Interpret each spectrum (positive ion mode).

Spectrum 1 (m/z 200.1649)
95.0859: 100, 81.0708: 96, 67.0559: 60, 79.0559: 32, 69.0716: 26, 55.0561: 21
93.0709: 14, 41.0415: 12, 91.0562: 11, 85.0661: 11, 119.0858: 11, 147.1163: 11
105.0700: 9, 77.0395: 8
The ion is C11H22NO2+. tR 245 s.
Assigned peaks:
- 67.0559 = C5H7+
- 69.0716 = C5H9+
- 77.0395 = C6H5+
- 79.0559 = C6H7+
- 81.0708 = C6H9+
- 85.0661 = C5H9O+
- 93.0709 = C7H9+
- 95.0859 = C7H11+
- 105.0700 = C8H9+
- 119.0858 = C9H11+
- 147.1163 = C11H15+

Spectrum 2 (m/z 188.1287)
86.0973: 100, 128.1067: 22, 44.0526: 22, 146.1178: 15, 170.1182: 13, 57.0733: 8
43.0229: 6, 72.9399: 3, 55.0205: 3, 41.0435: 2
Ion C9H18NO3+, likely [M+H]+ of C9H17NO3; structure open. Class: Carboxylic acids and derivatives. tR 186 s.
Assigned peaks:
- 86.0973 = C5H12N+
- 128.1067 = C7H14NO+
- 146.1178 = C7H16NO2+
- 170.1182 = C9H16NO2+
Structure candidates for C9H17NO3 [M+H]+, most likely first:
- 46% 3-[acetyl(butyl)amino]propanoic acid, CCCCN(CCC(=O)O)C(C)=O
- 54% none of these

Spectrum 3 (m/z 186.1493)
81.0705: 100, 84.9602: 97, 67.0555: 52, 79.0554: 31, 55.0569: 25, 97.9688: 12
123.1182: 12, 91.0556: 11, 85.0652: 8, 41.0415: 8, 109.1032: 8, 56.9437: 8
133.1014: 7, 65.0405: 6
The ion is C10H20NO2+. tR 203 s.
Assigned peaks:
- 67.0555 = C5H7+
- 79.0554 = C6H7+
- 81.0705 = C6H9+
- 85.0652 = C5H9O+
- 91.0556 = C7H7+
- 123.1182 = C9H15+
- 133.1014 = C10H13+

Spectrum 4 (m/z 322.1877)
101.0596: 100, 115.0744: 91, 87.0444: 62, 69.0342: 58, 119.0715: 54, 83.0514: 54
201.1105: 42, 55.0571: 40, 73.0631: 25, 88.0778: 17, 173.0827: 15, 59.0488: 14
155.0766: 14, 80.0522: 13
Ion C14H28NO7+, likely [M+NH4]+ of C14H24O7; structure open. tR 249 s.
Assigned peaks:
- 59.0488 = C3H7O+
- 69.0342 = C4H5O+
- 87.0444 = C4H7O2+
- 101.0596 = C5H9O2+
- 115.0744 = C6H11O2+
- 119.0715 = C5H11O3+
- 173.0827 = C8H13O4+
- 201.1105 = C10H17O4+
Structure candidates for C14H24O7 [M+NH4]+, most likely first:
- 14% COC(=O)CC(C)OC(=O)CC(C)OC(=O)CC(C)OC
- 3% CCC(CC(=O)OC(C)CC(=O)OC)OC(=O)CC(C)O (in silico)
- 83% none of these

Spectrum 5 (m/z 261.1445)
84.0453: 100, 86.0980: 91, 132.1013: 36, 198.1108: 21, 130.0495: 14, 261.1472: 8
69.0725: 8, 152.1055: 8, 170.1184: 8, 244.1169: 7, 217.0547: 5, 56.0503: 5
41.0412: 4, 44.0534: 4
gamma-Glutamylleucine, C11H20N2O5, [M+H]+, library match (level 2). SMILES CC(C)CC(N=C(O)CCC(N)C(=O)O)C(=O)O No standard was run, so an isomer is possible. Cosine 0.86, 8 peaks. tR 132 s.
Assigned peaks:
- 56.0503 = C3H6N+
- 84.0453 = C4H6NO+
- 86.0980 = C5H12N+
- 130.0495 = C5H8NO3+
- 132.1013 = C6H14NO2+
- 152.1055 = C9H14NO+
- 170.1184 = C9H16NO2+
- 198.1108 = C10H16NO3+
- 244.1169 = C11H18NO5+
- 261.1472 = precursor

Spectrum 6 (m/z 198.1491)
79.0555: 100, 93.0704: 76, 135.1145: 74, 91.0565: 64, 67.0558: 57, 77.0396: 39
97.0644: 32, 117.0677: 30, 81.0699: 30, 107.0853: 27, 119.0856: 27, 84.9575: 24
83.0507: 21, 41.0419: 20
The ion is C11H20NO2+. tR 218 s.
Assigned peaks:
- 67.0558 = C5H7+
- 77.0396 = C6H5+
- 79.0555 = C6H7+
- 81.0699 = C6H9+
- 83.0507 = C5H7O+
- 93.0704 = C7H9+
- 97.0644 = C6H9O+
- 107.0853 = C8H11+
- 119.0856 = C9H11+

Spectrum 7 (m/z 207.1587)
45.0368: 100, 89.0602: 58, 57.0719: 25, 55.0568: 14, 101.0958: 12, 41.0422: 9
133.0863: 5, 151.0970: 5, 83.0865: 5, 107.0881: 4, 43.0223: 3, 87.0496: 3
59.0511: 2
Level 2: Triethylene glycol monobutyl ether | C10H22O4 | [M+H]+ | CCCCOCCOCCOCCO. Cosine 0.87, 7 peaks. tR 214 s.
Assigned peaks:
- 89.0602 = C4H9O2+
- 101.0958 = C6H13O+
- 133.0863 = C6H13O3+
- 151.0970 = C6H15O4+

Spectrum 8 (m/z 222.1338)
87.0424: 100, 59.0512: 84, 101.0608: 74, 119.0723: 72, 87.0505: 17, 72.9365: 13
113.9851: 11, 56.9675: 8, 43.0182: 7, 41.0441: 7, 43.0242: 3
The ion is C9H20NO5+. tR 175 s.
Assigned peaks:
- 43.0182 = C2H3O+
- 87.0424 = C4H7O2+
- 101.0608 = C5H9O2+

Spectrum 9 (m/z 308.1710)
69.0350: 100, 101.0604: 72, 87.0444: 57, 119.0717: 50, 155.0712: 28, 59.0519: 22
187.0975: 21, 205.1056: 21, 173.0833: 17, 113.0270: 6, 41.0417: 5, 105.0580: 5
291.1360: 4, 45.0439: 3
Ion C13H26NO7+, likely [M+NH4]+ of C13H22O7; structure open. tR 219 s.
Assigned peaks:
- 69.0350 = C4H5O+
- 87.0444 = C4H7O2+
- 101.0604 = C5H9O2+
- 119.0717 = C5H11O3+
- 155.0712 = C8H11O3+
- 187.0975 = C9H15O4+
- 205.1056 = C9H17O5+
Structure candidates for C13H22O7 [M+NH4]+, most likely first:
- 46% COC(=O)CC(C)OC(=O)CC(C)OC(=O)CC(C)O
- 54% none of these

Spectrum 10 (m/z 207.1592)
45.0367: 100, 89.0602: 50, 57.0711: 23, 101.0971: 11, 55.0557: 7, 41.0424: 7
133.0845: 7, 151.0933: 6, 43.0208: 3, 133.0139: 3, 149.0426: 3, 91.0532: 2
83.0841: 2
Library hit: Triethylene glycol monobutyl ether; C10H22O4; [M+H]+; CCCCOCCOCCOCCO. Isomers are not excluded. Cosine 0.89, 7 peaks. tR 213 s.
Assigned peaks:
- 55.0557 = C4H7+
- 57.0711 = C4H9+
- 89.0602 = C4H9O2+
- 101.0971 = C6H13O+
- 133.0845 = C6H13O3+

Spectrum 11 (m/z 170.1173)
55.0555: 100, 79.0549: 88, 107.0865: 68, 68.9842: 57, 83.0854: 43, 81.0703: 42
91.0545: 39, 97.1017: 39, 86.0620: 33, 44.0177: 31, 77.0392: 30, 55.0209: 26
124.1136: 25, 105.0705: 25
The ion is C9H16NO2+. tR 164 s.
Assigned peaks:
- 55.0555 = C4H7+
- 77.0392 = C6H5+
- 79.0549 = C6H7+
- 81.0703 = C6H9+
- 83.0854 = C6H11+
- 91.0545 = C7H7+
- 97.1017 = C7H13+
- 105.0705 = C8H9+
- 107.0865 = C8H11+
- 124.1136 = C8H14N+

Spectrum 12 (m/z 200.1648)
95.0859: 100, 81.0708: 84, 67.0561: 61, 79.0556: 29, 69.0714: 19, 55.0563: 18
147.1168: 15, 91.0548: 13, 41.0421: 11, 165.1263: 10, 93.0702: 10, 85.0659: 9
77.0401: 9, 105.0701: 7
The ion is C11H22NO2+. tR 242 s.
Assigned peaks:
- 69.0714 = C5H9+
- 77.0401 = C6H5+
- 79.0556 = C6H7+
- 81.0708 = C6H9+
- 85.0659 = C5H9O+
- 91.0548 = C7H7+
- 93.0702 = C7H9+
- 95.0859 = C7H11+
- 105.0701 = C8H9+
- 147.1168 = C11H15+
- 165.1263 = C11H17O+

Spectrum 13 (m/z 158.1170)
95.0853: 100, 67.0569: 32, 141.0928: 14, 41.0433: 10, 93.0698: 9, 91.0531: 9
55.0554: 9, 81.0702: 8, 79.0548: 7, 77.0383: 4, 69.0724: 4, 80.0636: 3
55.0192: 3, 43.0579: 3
The ion is C8H16NO2+. Class: Oxanes. tR 142 s.
Assigned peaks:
- 55.0554 = C4H7+
- 77.0383 = C6H5+
- 79.0548 = C6H7+
- 81.0702 = C6H9+
- 91.0531 = C7H7+
- 93.0698 = C7H9+
- 95.0853 = C7H11+
- 141.0928 = C8H13O2+

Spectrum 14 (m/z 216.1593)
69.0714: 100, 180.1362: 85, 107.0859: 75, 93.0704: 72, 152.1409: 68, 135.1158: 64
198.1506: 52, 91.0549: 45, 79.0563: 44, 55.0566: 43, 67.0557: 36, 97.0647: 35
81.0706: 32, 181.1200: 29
Ion C11H22NO3+, likely [M+H]+ of C11H21NO3; structure open. tR 233 s.
Assigned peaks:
- 67.0557 = C5H7+
- 69.0714 = C5H9+
- 81.0706 = C6H9+
- 91.0549 = C7H7+
- 93.0704 = C7H9+
- 97.0647 = C6H9O+
- 107.0859 = C8H11+
- 135.1158 = C10H15+
- 198.1506 = C11H20NO2+
Structure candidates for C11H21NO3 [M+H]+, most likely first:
- 18% 11-amino-11-oxoundecanoic acid, NC(=O)CCCCCCCCCC(=O)O (in silico)
- 82% none of these

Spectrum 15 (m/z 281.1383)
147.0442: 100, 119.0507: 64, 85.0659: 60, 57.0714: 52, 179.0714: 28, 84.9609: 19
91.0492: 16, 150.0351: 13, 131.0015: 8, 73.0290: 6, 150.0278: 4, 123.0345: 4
Ion C15H21O5+, likely [M+H]+ of C15H20O5; structure open. tR 256 s.
Assigned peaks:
- 57.0714 = C4H9+
- 73.0290 = C3H5O2+
- 85.0659 = C5H9O+
- 119.0507 = C8H7O+
- 147.0442 = C9H7O2+
- 179.0714 = C10H11O3+

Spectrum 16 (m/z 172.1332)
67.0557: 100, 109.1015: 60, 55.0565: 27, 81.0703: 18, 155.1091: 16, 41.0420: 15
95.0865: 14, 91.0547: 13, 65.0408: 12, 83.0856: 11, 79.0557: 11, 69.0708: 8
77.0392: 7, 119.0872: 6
The ion is C9H18NO2+. tR 170 s.
Assigned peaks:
- 67.0557 = C5H7+
- 69.0708 = C5H9+
- 77.0392 = C6H5+
- 79.0557 = C6H7+
- 81.0703 = C6H9+
- 83.0856 = C6H11+
- 91.0547 = C7H7+
- 95.0865 = C7H11+
- 109.1015 = C8H13+
- 119.0872 = C9H11+

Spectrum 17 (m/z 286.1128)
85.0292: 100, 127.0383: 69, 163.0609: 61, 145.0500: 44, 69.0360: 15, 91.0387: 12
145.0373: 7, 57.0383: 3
Ion C9H20NO9+, likely [M+NH4]+ of C9H16O9; structure open. tR 47 s.
Assigned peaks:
- 85.0292 = C4H5O2+
- 91.0387 = C3H7O3+
- 127.0383 = C6H7O3+
- 145.0500 = C6H9O4+
- 163.0609 = C6H11O5+

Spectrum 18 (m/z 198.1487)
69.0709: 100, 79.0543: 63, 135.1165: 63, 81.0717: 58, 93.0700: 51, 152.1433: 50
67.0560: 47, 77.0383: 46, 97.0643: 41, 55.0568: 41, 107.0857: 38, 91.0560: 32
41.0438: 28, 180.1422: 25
The ion is C11H20NO2+. tR 231 s.
Assigned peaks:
- 67.0560 = C5H7+
- 69.0709 = C5H9+
- 77.0383 = C6H5+
- 79.0543 = C6H7+
- 81.0717 = C6H9+
- 93.0700 = C7H9+
- 97.0643 = C6H9O+
- 107.0857 = C8H11+
- 135.1165 = C10H15+
- 152.1433 = C10H18N+
Structure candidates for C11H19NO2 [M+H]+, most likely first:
- 13% azacyclododecane-2,12-dione, O=C1CCCCCCCCCC(=O)N1
- 87% none of these

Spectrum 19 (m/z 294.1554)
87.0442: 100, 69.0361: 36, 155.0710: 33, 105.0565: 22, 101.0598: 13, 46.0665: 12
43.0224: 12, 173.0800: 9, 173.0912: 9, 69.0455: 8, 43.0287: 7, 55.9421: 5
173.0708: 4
The ion is C12H24NO7+. tR 184 s.
Assigned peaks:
- 87.0442 = C4H7O2+
- 101.0598 = C5H9O2+
- 155.0710 = C8H11O3+
- 173.0800 = C8H13O4+

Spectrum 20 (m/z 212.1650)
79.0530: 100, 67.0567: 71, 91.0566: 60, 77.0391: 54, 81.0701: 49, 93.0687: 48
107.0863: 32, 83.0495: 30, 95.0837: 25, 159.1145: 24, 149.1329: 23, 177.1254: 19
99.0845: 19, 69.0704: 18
The ion is C12H22NO2+. tR 255 s.
Assigned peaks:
- 69.0704 = C5H9+
- 77.0391 = C6H5+
- 79.0530 = C6H7+
- 81.0701 = C6H9+
- 83.0495 = C5H7O+
- 93.0687 = C7H9+
- 107.0863 = C8H11+
- 149.1329 = C11H17+

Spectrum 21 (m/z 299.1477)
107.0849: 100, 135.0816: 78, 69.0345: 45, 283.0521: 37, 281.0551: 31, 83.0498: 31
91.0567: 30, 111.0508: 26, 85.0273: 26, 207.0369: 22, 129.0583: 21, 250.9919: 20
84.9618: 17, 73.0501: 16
Ion C15H23O6+, likely [M+H]+ of C15H22O6; structure open. tR 204 s.
Assigned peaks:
- 69.0345 = C4H5O+
- 83.0498 = C5H7O+
- 85.0273 = C4H5O2+
- 107.0849 = C8H11+
- 135.0816 = C9H11O+
Structure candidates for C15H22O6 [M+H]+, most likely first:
- 18% Cc1ccc(C2OC(CO)C(O)C(C(O)CO)O2)cc1C
- 4% Cc1ccc(C2OCC(O)C(C(O)C(O)CO)O2)cc1C
- 78% none of these

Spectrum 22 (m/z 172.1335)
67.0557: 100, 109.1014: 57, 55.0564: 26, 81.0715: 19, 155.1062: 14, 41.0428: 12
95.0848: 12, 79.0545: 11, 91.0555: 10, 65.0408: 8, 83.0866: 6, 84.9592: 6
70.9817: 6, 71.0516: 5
The ion is C9H18NO2+. tR 160 s.
Assigned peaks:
- 67.0557 = C5H7+
- 79.0545 = C6H7+
- 81.0715 = C6H9+
- 83.0866 = C6H11+
- 91.0555 = C7H7+
- 95.0848 = C7H11+
- 109.1014 = C8H13+
- 155.1062 = C9H15O2+

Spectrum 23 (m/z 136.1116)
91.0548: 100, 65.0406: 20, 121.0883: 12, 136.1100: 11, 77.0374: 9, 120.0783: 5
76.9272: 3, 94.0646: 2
The ion is C9H14N+. Class: Benzene and substituted derivatives. tR 130 s.
Assigned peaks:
- 77.0374 = C6H5+
- 91.0548 = C7H7+

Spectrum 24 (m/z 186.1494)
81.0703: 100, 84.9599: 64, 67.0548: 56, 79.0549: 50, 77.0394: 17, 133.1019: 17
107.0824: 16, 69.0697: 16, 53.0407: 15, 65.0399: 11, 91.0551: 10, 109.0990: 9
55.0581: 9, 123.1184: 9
The ion is C10H20NO2+. tR 209 s.
Assigned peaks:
- 65.0399 = C5H5+
- 67.0548 = C5H7+
- 69.0697 = C5H9+
- 77.0394 = C6H5+
- 79.0549 = C6H7+
- 81.0703 = C6H9+
- 91.0551 = C7H7+
- 123.1184 = C9H15+
- 133.1019 = C10H13+

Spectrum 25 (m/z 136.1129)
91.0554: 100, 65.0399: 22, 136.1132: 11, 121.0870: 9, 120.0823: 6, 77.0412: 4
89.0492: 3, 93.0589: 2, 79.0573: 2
The ion is C9H14N+. tR 131 s.
Assigned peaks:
- 65.0399 = C5H5+
- 91.0554 = C7H7+
- 120.0823 = C8H10N+
- 136.1132 = precursor

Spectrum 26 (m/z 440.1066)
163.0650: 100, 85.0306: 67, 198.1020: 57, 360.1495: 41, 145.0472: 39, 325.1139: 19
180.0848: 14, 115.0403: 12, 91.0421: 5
No annotation. tR 48 s.

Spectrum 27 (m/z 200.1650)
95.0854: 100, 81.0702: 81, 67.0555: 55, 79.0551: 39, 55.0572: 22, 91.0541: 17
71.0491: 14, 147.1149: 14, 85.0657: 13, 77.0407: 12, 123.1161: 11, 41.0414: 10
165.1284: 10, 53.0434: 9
The ion is C11H22NO2+. tR 239 s.
Assigned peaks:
- 67.0555 = C5H7+
- 71.0491 = C4H7O+
- 79.0551 = C6H7+
- 81.0702 = C6H9+
- 85.0657 = C5H9O+
- 91.0541 = C7H7+
- 95.0854 = C7H11+
- 123.1161 = C9H15+
- 165.1284 = C11H17O+

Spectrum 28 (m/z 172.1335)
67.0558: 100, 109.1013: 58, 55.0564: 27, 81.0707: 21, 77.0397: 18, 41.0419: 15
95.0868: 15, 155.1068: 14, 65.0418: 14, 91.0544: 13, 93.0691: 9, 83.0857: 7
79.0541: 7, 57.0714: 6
The ion is C9H18NO2+. tR 165 s.
Assigned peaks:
- 57.0714 = C4H9+
- 67.0558 = C5H7+
- 77.0397 = C6H5+
- 79.0541 = C6H7+
- 81.0707 = C6H9+
- 83.0857 = C6H11+
- 91.0544 = C7H7+
- 93.0691 = C7H9+
- 95.0868 = C7H11+
- 109.1013 = C8H13+
- 155.1068 = C9H15O2+

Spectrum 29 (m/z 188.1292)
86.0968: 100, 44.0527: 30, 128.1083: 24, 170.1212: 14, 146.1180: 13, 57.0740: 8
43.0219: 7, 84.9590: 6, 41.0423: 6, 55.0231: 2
Ion C9H18NO3+, likely [M+H]+ of C9H17NO3; structure open. tR 183 s.
Assigned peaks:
- 86.0968 = C5H12N+
- 128.1083 = C7H14NO+
- 146.1180 = C7H16NO2+
Structure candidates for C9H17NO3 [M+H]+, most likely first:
- 46% 3-[acetyl(butyl)amino]propanoic acid, CCCCN(CCC(=O)O)C(C)=O
- 54% none of these

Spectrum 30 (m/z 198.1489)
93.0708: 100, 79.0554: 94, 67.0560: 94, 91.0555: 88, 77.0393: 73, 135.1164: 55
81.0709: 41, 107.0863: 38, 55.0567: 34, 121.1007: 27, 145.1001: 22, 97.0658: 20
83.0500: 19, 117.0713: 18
The ion is C11H20NO2+. tR 221 s.
Assigned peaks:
- 67.0560 = C5H7+
- 77.0393 = C6H5+
- 79.0554 = C6H7+
- 81.0709 = C6H9+
- 83.0500 = C5H7O+
- 91.0555 = C7H7+
- 93.0708 = C7H9+
- 97.0658 = C6H9O+
- 107.0863 = C8H11+
- 117.0713 = C9H9+
- 121.1007 = C9H13+
- 135.1164 = C10H15+
- 145.1001 = C11H13+

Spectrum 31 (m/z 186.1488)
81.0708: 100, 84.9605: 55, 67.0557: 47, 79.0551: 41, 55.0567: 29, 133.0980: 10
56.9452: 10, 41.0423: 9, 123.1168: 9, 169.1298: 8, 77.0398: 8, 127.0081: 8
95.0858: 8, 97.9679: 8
The ion is C10H20NO2+. tR 205 s.
Assigned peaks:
- 67.0557 = C5H7+
- 77.0398 = C6H5+
- 79.0551 = C6H7+
- 81.0708 = C6H9+
- 95.0858 = C7H11+
- 123.1168 = C9H15+

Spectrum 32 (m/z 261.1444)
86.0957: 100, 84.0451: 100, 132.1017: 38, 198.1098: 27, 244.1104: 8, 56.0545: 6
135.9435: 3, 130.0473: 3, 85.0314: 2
gamma-Glutamylleucine, C11H20N2O5, [M+H]+, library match (level 2). SMILES CC(C)CC(N=C(O)CCC(N)C(=O)O)C(=O)O No standard was run, so an isomer is possible. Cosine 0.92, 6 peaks. tR 130 s.
Assigned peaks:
- 84.0451 = C4H6NO+
- 86.0957 = C5H12N+
- 132.1017 = C6H14NO2+

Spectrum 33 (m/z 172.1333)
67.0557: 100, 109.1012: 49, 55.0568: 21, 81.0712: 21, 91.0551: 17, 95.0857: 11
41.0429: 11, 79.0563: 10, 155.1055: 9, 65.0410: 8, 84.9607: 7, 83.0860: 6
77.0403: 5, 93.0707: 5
The ion is C9H18NO2+. tR 162 s.
Assigned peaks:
- 67.0557 = C5H7+
- 77.0403 = C6H5+
- 81.0712 = C6H9+
- 83.0860 = C6H11+
- 91.0551 = C7H7+
- 93.0707 = C7H9+
- 95.0857 = C7H11+
- 109.1012 = C8H13+
- 155.1055 = C9H15O2+

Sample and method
Source given for the study: unidentified soil organisms
Instrument: TripleTOF 5600
This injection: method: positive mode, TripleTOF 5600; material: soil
Project: Nitrogen deposition soil samples
Accession: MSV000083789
